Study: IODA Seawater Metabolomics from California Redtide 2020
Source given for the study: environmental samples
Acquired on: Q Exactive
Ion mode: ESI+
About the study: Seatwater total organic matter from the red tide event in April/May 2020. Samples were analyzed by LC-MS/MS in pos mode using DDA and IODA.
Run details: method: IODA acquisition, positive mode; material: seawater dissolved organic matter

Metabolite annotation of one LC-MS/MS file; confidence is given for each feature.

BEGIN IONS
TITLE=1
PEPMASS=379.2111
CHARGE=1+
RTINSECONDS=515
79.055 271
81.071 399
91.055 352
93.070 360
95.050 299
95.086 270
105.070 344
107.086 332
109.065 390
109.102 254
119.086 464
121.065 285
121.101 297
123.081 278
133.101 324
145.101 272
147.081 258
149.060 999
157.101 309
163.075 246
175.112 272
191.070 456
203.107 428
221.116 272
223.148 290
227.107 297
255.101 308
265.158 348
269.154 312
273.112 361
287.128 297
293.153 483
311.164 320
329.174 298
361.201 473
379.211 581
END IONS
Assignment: The ion is C21H31O6+.
Fragment ions: 379.211 precursor; 361.201 C21H29O5+; 329.174 C20H25O4+; 311.164 C20H23O3+; 293.153 C20H21O2+; 269.154 C18H21O2+; 265.158 C19H21O+; 203.107 C13H15O2+; 191.070 C11H11O3+; 175.112 C12H15O+; 163.075 C10H11O2+; 157.101 C12H13+; 149.060 C9H9O2+; 123.081 C8H11O+; 121.101 C9H13+; 121.065 C8H9O+; 119.086 C9H11+; 109.102 C8H13+; 109.065 C7H9O+; 107.086 C8H11+; 105.070 C8H9+; 95.086 C7H11+; 95.050 C6H7O+; 93.070 C7H9+; 91.055 C7H7+; 81.071 C6H9+; 79.055 C6H7+

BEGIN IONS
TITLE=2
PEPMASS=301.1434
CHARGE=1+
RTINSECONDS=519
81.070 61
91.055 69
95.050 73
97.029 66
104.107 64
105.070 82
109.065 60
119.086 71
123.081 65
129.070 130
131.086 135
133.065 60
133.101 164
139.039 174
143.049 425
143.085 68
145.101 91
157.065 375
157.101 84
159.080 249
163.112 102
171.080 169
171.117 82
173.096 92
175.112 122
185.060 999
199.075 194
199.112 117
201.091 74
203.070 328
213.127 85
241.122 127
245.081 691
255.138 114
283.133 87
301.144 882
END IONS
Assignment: The ion is C18H21O4+.
Fragment ions: 301.144 precursor; 283.133 C18H19O3+; 255.138 C17H19O2+; 245.081 C14H13O4+; 241.122 C16H17O2+; 213.127 C15H17O+; 203.070 C12H11O3+; 201.091 C13H13O2+; 199.112 C14H15O+; 199.075 C13H11O2+; 185.060 C12H9O2+; 175.112 C12H15O+; 173.096 C12H13O+; 171.117 C13H15+; 171.080 C12H11O+; 163.112 C11H15O+; 159.080 C11H11O+; 157.101 C12H13+; 157.065 C11H9O+; 143.085 C11H11+; 143.049 C10H7O+; 139.039 C7H7O3+; 133.065 C9H9O+; 131.086 C10H11+; 129.070 C10H9+; 123.081 C8H11O+; 119.086 C9H11+; 109.065 C7H9O+; 105.070 C8H9+; 97.029 C5H5O2+; 95.050 C6H7O+; 91.055 C7H7+; 81.070 C6H9+

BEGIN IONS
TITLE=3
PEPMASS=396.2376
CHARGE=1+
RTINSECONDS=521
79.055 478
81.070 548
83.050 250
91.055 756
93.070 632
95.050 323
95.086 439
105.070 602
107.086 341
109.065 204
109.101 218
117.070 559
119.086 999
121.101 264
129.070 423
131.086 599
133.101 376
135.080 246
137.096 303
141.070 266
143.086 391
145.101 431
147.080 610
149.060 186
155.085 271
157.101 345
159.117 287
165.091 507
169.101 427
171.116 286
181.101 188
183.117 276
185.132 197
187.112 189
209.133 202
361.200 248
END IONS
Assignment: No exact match. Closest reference: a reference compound, CC1CCC2(C)C(CC(O)C(O)C23CO3)C1(C)CCC1=CC(O)OC1=O ([M+NH4]+ 384.2381), shifted by +12.0000 (+C). Likely C21H30O6, observed as [M+NH4]+. The scaffold is a hypothesis.
Fragment ions: 209.133 C16H17+; 185.132 C14H17+; 183.117 C14H15+; 181.101 C14H13+; 171.116 C13H15+; 169.101 C13H13+; 159.117 C12H15+; 157.101 C12H13+; 155.085 C12H11+; 143.086 C11H11+; 141.070 C11H9+; 135.080 C9H11O+; 131.086 C10H11+; 129.070 C10H9+; 121.101 C9H13+; 119.086 C9H11+; 117.070 C9H9+; 109.101 C8H13+; 109.065 C7H9O+; 107.086 C8H11+; 105.070 C8H9+; 95.086 C7H11+; 95.050 C6H7O+; 93.070 C7H9+; 91.055 C7H7+; 81.070 C6H9+; 79.055 C6H7+

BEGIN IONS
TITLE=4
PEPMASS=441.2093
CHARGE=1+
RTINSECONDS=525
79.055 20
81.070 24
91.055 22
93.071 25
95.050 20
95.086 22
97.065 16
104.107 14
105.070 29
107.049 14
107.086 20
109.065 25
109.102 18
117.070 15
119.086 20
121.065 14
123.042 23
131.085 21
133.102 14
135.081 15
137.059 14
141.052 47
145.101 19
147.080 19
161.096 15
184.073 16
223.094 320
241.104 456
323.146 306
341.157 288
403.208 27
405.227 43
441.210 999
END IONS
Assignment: Likely formula C20H34O9 ([M+Na]+, ion C20H34NaO9+).
Fragment ions: 441.210 precursor; 341.157 C15H26NaO7+; 323.146 C15H24NaO6+; 241.104 C10H18NaO5+; 223.094 C10H16NaO4+; 141.052 C5H10NaO3+; 131.085 C10H11+; 123.042 C5H8NaO2+; 119.086 C9H11+; 109.065 C7H9O+; 107.086 C8H11+; 105.070 C8H9+; 95.086 C7H11+; 95.050 C6H7O+; 93.071 C7H9+; 91.055 C7H7+; 81.070 C6H9+; 79.055 C6H7+

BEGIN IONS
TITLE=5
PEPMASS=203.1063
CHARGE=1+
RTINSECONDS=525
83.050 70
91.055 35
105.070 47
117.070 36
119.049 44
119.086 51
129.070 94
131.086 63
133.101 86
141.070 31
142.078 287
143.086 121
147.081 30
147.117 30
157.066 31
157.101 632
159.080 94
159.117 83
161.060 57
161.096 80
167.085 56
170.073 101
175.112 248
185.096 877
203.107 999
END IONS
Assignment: The ion is C13H15O2+.
Fragment ions: 203.107 precursor; 185.096 C13H13O+; 175.112 C12H15O+; 170.073 C12H10O+•; 167.085 C13H11+; 161.096 C11H13O+; 161.060 C10H9O2+; 159.117 C12H15+; 159.080 C11H11O+; 157.101 C12H13+; 143.086 C11H11+; 142.078 C11H10+•; 131.086 C10H11+; 129.070 C10H9+; 119.086 C9H11+; 119.049 C8H7O+; 117.070 C9H9+; 105.070 C8H9+; 91.055 C7H7+; 83.050 C5H7O+

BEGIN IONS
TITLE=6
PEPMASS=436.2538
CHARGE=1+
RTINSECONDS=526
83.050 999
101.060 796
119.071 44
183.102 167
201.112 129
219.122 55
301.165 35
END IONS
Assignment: Likely formula C20H34O9 ([M+NH4]+, ion C20H38NO9+).
Fragment ions: 219.122 C10H19O5+; 201.112 C10H17O4+; 183.102 C10H15O3+; 119.071 C5H11O3+; 101.060 C5H9O2+; 83.050 C5H7O+

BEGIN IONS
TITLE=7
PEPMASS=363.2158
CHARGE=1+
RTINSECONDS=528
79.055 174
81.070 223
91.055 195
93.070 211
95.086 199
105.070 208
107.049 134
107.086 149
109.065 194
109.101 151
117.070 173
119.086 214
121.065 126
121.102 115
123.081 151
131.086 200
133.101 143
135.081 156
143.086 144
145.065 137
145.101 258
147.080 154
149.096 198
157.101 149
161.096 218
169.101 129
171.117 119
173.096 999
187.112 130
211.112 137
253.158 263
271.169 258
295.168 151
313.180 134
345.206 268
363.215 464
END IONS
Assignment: The ion is C21H31O5+.
Fragment ions: 363.215 precursor; 345.206 C21H29O4+; 313.180 C20H25O3+; 295.168 C20H23O2+; 271.169 C18H23O2+; 253.158 C18H21O+; 187.112 C13H15O+; 173.096 C12H13O+; 171.117 C13H15+; 169.101 C13H13+; 161.096 C11H13O+; 157.101 C12H13+; 149.096 C10H13O+; 145.065 C10H9O+; 143.086 C11H11+; 135.081 C9H11O+; 131.086 C10H11+; 123.081 C8H11O+; 121.102 C9H13+; 121.065 C8H9O+; 119.086 C9H11+; 117.070 C9H9+; 109.101 C8H13+; 109.065 C7H9O+; 107.086 C8H11+; 107.049 C7H7O+; 105.070 C8H9+; 95.086 C7H11+; 93.070 C7H9+; 91.055 C7H7+; 81.070 C6H9+; 79.055 C6H7+

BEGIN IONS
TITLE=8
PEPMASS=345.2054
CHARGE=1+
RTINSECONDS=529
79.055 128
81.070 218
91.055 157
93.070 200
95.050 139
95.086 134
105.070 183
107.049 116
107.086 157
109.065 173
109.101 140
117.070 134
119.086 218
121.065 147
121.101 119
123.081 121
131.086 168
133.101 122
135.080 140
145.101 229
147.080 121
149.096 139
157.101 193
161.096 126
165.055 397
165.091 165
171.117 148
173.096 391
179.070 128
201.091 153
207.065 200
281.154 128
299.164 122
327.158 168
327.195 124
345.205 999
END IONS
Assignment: The ion is C21H29O4+.
Fragment ions: 345.205 precursor; 327.195 C21H27O3+; 299.164 C19H23O3+; 281.154 C19H21O2+; 207.065 C11H11O4+; 201.091 C13H13O2+; 179.070 C10H11O3+; 173.096 C12H13O+; 171.117 C13H15+; 165.091 C10H13O2+; 165.055 C9H9O3+; 161.096 C11H13O+; 157.101 C12H13+; 149.096 C10H13O+; 135.080 C9H11O+; 131.086 C10H11+; 123.081 C8H11O+; 121.101 C9H13+; 121.065 C8H9O+; 119.086 C9H11+; 117.070 C9H9+; 109.101 C8H13+; 109.065 C7H9O+; 107.086 C8H11+; 107.049 C7H7O+; 105.070 C8H9+; 95.086 C7H11+; 95.050 C6H7O+; 93.070 C7H9+; 91.055 C7H7+; 81.070 C6H9+; 79.055 C6H7+

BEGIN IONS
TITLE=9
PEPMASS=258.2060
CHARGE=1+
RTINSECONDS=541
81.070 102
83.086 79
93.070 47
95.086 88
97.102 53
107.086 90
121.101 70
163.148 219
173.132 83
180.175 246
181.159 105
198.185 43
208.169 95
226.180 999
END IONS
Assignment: The ion is C14H28NO3+. Likely class: Fatty Acyls.
Fragment ions: 226.180 C13H24NO2+; 208.169 C13H22NO+; 198.185 C12H24NO+; 181.159 C12H21O+; 180.175 C12H22N+; 173.132 C13H17+; 163.148 C12H19+; 121.101 C9H13+; 107.086 C8H11+; 97.102 C7H13+; 95.086 C7H11+; 93.070 C7H9+; 83.086 C6H11+; 81.070 C6H9+

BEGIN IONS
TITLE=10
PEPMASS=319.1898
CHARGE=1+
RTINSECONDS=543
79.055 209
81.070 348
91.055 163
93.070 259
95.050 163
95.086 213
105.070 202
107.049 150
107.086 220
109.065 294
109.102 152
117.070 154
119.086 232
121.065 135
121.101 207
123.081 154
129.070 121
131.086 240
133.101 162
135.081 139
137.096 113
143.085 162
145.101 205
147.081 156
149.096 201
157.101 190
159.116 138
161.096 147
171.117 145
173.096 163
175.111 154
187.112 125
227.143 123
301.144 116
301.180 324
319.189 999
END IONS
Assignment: The ion is C19H27O4+.
Fragment ions: 319.189 precursor; 301.180 C19H25O3+; 227.143 C16H19O+; 187.112 C13H15O+; 175.111 C12H15O+; 173.096 C12H13O+; 171.117 C13H15+; 161.096 C11H13O+; 159.116 C12H15+; 157.101 C12H13+; 149.096 C10H13O+; 143.085 C11H11+; 137.096 C9H13O+; 135.081 C9H11O+; 131.086 C10H11+; 129.070 C10H9+; 123.081 C8H11O+; 121.101 C9H13+; 121.065 C8H9O+; 119.086 C9H11+; 117.070 C9H9+; 109.102 C8H13+; 109.065 C7H9O+; 107.086 C8H11+; 107.049 C7H7O+; 105.070 C8H9+; 95.086 C7H11+; 95.050 C6H7O+; 93.070 C7H9+; 91.055 C7H7+; 81.070 C6H9+; 79.055 C6H7+

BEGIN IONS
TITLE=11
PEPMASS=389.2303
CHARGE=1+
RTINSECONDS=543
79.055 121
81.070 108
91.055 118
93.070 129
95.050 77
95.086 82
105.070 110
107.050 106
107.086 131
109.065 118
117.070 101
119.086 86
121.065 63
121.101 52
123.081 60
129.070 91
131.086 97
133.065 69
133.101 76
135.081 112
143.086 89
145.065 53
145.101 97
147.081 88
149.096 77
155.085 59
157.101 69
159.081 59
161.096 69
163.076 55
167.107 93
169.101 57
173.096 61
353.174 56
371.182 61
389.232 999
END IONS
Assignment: Level 3: related to the [M+H]+ ion of Canrenoic acid, CC12CCC(=O)C=C1C=CC1C2CCC2(C)C1CCC2(O)CCC(=O)O, with +CH2O (+30.0106 Da). Formula C23H32O5, [M+H]+. The scaffold is a hypothesis.
Fragment ions: 389.232 precursor; 173.096 C12H13O+; 169.101 C13H13+; 163.076 C10H11O2+; 161.096 C11H13O+; 159.081 C11H11O+; 157.101 C12H13+; 155.085 C12H11+; 149.096 C10H13O+; 143.086 C11H11+; 135.081 C9H11O+; 133.065 C9H9O+; 131.086 C10H11+; 129.070 C10H9+; 123.081 C8H11O+; 121.101 C9H13+; 121.065 C8H9O+; 119.086 C9H11+; 117.070 C9H9+; 109.065 C7H9O+; 107.086 C8H11+; 107.050 C7H7O+; 105.070 C8H9+; 95.086 C7H11+; 95.050 C6H7O+; 93.070 C7H9+; 91.055 C7H7+; 81.070 C6H9+; 79.055 C6H7+

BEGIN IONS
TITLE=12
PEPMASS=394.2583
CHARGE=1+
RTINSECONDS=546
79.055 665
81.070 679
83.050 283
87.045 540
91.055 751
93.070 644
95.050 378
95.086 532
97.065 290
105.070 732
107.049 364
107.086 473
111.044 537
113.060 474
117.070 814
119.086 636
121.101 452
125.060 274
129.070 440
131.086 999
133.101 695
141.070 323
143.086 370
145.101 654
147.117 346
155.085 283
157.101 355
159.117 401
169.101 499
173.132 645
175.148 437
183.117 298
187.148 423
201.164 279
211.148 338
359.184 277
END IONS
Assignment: Likely formula C22H32O5 ([M+NH4]+, ion C22H36NO5+).
Fragment ions: 211.148 C16H19+; 201.164 C15H21+; 187.148 C14H19+; 183.117 C14H15+; 175.148 C13H19+; 173.132 C13H17+; 169.101 C13H13+; 159.117 C12H15+; 157.101 C12H13+; 155.085 C12H11+; 147.117 C11H15+; 143.086 C11H11+; 141.070 C11H9+; 131.086 C10H11+; 129.070 C10H9+; 125.060 C7H9O2+; 121.101 C9H13+; 119.086 C9H11+; 117.070 C9H9+; 113.060 C6H9O2+; 111.044 C6H7O2+; 107.086 C8H11+; 107.049 C7H7O+; 105.070 C8H9+; 97.065 C6H9O+; 95.086 C7H11+; 95.050 C6H7O+; 93.070 C7H9+; 91.055 C7H7+; 87.045 C4H7O2+; 83.050 C5H7O+; 81.070 C6H9+; 79.055 C6H7+

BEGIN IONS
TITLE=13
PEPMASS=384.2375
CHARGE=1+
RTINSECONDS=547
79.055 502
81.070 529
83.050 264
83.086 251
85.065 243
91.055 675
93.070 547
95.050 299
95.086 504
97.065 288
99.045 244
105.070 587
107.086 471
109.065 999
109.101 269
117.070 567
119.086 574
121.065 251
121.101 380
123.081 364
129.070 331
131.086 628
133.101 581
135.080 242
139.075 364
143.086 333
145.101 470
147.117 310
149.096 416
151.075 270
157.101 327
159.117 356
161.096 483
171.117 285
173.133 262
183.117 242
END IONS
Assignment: Likely formula C20H30O6 ([M+NH4]+, ion C20H34NO6+).
Fragment ions: 183.117 C14H15+; 173.133 C13H17+; 171.117 C13H15+; 161.096 C11H13O+; 159.117 C12H15+; 157.101 C12H13+; 151.075 C9H11O2+; 149.096 C10H13O+; 147.117 C11H15+; 143.086 C11H11+; 139.075 C8H11O2+; 135.080 C9H11O+; 131.086 C10H11+; 129.070 C10H9+; 123.081 C8H11O+; 121.101 C9H13+; 121.065 C8H9O+; 119.086 C9H11+; 117.070 C9H9+; 109.101 C8H13+; 109.065 C7H9O+; 107.086 C8H11+; 105.070 C8H9+; 99.045 C5H7O2+; 97.065 C6H9O+; 95.086 C7H11+; 95.050 C6H7O+; 93.070 C7H9+; 91.055 C7H7+; 85.065 C5H9O+; 83.086 C6H11+; 83.050 C5H7O+; 81.070 C6H9+; 79.055 C6H7+

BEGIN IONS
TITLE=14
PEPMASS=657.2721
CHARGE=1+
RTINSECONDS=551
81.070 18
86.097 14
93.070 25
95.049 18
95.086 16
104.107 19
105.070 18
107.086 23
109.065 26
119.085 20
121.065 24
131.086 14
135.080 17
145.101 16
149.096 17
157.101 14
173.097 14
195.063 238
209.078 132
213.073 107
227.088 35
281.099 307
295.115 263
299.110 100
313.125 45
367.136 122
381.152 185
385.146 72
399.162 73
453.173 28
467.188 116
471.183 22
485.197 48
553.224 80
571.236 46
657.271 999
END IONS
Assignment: Likely formula C29H46O15 ([M+Na]+, ion C29H46NaO15+). Likely class: Carboxylic acids and derivatives.
Fragment ions: 657.271 precursor; 571.236 C25H40NaO13+; 553.224 C25H38NaO12+; 471.183 C20H32NaO11+; 467.188 C21H32NaO10+; 453.173 C20H30NaO10+; 399.162 C17H28NaO9+; 385.146 C16H26NaO9+; 381.152 C17H26NaO8+; 367.136 C16H24NaO8+; 313.125 C13H22NaO7+; 299.110 C12H20NaO7+; 295.115 C13H20NaO6+; 281.099 C12H18NaO6+; 227.088 C9H16NaO5+; 213.073 C8H14NaO5+; 209.078 C9H14NaO4+; 195.063 C8H12NaO4+; 173.097 C12H13O+; 157.101 C12H13+; 149.096 C10H13O+; 135.080 C9H11O+; 131.086 C10H11+; 121.065 C8H9O+; 119.085 C9H11+; 109.065 C7H9O+; 107.086 C8H11+; 105.070 C8H9+; 95.086 C7H11+; 95.049 C6H7O+; 93.070 C7H9+; 81.070 C6H9+

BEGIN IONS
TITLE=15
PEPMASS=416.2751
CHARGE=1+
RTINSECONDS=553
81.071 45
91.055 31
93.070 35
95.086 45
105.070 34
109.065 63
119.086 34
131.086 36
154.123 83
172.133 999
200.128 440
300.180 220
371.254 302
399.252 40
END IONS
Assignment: Likely formula C20H34N2O6 ([M+NH4]+, ion C20H38N3O6+).
Ranked candidates for C20H34N2O6 [M+NH4]+: CC(C)C1NC(=O)C(C(C)C)OC(=O)C(C(C)C)NC(=O)C(C(C)C)OC1=O (in silico) 17%; other 83%
Fragment ions: 371.254 C19H35N2O5+; 300.180 C15H26NO5+; 200.128 C10H18NO3+; 172.133 C9H18NO2+; 154.123 C9H16NO+; 109.065 C7H9O+; 95.086 C7H11+; 81.071 C6H9+

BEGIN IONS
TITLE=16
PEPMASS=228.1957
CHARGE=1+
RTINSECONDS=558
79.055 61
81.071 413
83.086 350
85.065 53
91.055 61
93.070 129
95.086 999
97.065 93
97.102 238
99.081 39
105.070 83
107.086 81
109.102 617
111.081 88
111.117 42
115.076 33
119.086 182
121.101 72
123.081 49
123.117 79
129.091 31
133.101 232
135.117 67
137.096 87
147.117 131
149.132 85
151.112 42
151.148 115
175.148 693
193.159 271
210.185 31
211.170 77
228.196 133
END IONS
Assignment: The ion is C13H26NO2+. Likely class: Fatty Acyls.
Fragment ions: 228.196 precursor; 211.170 C13H23O2+; 193.159 C13H21O+; 175.148 C13H19+; 151.148 C11H19+; 151.112 C10H15O+; 149.132 C11H17+; 147.117 C11H15+; 135.117 C10H15+; 123.117 C9H15+; 123.081 C8H11O+; 121.101 C9H13+; 119.086 C9H11+; 111.117 C8H15+; 111.081 C7H11O+; 109.102 C8H13+; 107.086 C8H11+; 105.070 C8H9+; 97.102 C7H13+; 97.065 C6H9O+; 95.086 C7H11+; 93.070 C7H9+; 91.055 C7H7+; 85.065 C5H9O+; 83.086 C6H11+; 81.071 C6H9+; 79.055 C6H7+

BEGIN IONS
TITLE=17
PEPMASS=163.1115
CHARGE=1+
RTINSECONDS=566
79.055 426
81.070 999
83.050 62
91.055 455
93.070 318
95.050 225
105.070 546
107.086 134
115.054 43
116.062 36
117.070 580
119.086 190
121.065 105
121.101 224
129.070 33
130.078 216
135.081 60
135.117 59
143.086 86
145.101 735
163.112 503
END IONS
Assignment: The ion is C11H15O+.
Fragment ions: 163.112 precursor; 135.117 C10H15+; 135.081 C9H11O+; 130.078 C10H10+•; 121.101 C9H13+; 121.065 C8H9O+; 119.086 C9H11+; 117.070 C9H9+; 115.054 C9H7+; 107.086 C8H11+; 105.070 C8H9+; 95.050 C6H7O+; 93.070 C7H9+; 91.055 C7H7+; 83.050 C5H7O+; 81.070 C6H9+; 79.055 C6H7+

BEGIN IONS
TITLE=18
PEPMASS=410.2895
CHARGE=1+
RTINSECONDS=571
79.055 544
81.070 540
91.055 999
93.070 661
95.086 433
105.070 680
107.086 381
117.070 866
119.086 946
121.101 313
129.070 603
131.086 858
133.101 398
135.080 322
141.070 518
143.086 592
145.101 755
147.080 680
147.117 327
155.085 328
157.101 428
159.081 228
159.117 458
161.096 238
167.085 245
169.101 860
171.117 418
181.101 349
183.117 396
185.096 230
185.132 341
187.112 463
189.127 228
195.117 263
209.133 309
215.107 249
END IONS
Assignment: The ion is C23H40NO5+.
Fragment ions: 215.107 C14H15O2+; 209.133 C16H17+; 195.117 C15H15+; 189.127 C13H17O+; 187.112 C13H15O+; 185.132 C14H17+; 185.096 C13H13O+; 183.117 C14H15+; 181.101 C14H13+; 171.117 C13H15+; 169.101 C13H13+; 167.085 C13H11+; 161.096 C11H13O+; 159.117 C12H15+; 159.081 C11H11O+; 157.101 C12H13+; 155.085 C12H11+; 147.117 C11H15+; 143.086 C11H11+; 141.070 C11H9+; 135.080 C9H11O+; 131.086 C10H11+; 129.070 C10H9+; 121.101 C9H13+; 119.086 C9H11+; 117.070 C9H9+; 107.086 C8H11+; 105.070 C8H9+; 95.086 C7H11+; 93.070 C7H9+; 91.055 C7H7+; 81.070 C6H9+; 79.055 C6H7+
